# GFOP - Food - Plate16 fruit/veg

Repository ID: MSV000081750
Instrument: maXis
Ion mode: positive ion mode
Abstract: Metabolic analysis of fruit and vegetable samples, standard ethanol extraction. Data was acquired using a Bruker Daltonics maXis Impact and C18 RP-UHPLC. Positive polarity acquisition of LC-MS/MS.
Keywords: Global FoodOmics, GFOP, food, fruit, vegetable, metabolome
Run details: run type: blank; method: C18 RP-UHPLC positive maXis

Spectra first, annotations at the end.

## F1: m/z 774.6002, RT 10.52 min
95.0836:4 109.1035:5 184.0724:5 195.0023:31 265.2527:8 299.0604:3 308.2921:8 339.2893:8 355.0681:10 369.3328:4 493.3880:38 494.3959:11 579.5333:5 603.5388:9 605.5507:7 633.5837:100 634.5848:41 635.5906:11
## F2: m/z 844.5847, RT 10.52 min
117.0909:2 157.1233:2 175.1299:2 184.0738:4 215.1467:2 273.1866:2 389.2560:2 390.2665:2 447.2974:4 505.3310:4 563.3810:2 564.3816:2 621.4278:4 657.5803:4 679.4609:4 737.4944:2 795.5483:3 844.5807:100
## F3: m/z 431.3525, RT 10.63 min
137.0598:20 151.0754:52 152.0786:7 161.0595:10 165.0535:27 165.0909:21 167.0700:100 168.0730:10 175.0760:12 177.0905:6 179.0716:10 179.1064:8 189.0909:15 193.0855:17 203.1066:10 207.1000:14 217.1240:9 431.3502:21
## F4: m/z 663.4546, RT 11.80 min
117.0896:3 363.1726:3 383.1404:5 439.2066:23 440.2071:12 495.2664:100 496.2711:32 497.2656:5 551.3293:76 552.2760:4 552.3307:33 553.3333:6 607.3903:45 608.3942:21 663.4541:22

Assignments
F1 (774.6002): PE 38:1, C43H84NO8P, [M+H]+; phosphatidylethanolamine by its class-specific fragments.
Assigned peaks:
  m/z 633.5837 C41H77O4+
  m/z 605.5507 C39H73O4+
  m/z 579.5333 C37H71O4+
  m/z 494.3959 C26H57NO5P+
  m/z 493.3880 C30H53O5+
  m/z 339.2893 C21H39O3+
  m/z 265.2527 C18H33O+
F2 (844.5847): The ion is best explained as C49H83NO8P+.
Assigned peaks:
  m/z 844.5807 precursor
  m/z 657.5803 C43H77O4+
  m/z 621.4278 C36H62O6P+
  m/z 564.3816 C32H55NO5P+
  m/z 389.2560 C23H35NO4+•
  m/z 184.0738 C5H15NO4P+
  m/z 117.0909 C6H13O2+
F3 (431.3525): Ion formula probably C28H47O3+.
Assigned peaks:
  m/z 431.3502 precursor
  m/z 203.1066 C13H15O2+
  m/z 193.0855 C11H13O3+
  m/z 189.0909 C12H13O2+
  m/z 179.1064 C11H15O2+
  m/z 177.0905 C11H13O2+
  m/z 175.0760 C11H11O2+
  m/z 167.0700 C9H11O3+
  m/z 165.0909 C10H13O2+
  m/z 165.0535 C9H9O3+
  m/z 161.0595 C10H9O2+
  m/z 151.0754 C9H11O2+
  m/z 137.0598 C8H9O2+
F4 (663.4546): Putatively Tris(2,4-di-tert-butylphenyl)phosphate (C42H63O4P, [M+H]+): CC(C)(C)c1cc(C(C)(C)C)ccc1OP(=O)(Oc1ccc(C(C)(C)C)cc1C(C)(C)C)Oc1ccc(C(C)(C)C)cc1C(C)(C)C Isomers are not excluded. Compound class: Organic acids and derivatives / Organic phosphoric acids and derivatives.
Assigned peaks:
  m/z 663.4541 precursor
  m/z 607.3903 C38H56O4P+ loss of C4H8
  m/z 551.3293 C34H48O4P+
  m/z 495.2664 C30H40O4P+
  m/z 383.1404 C22H24O4P+
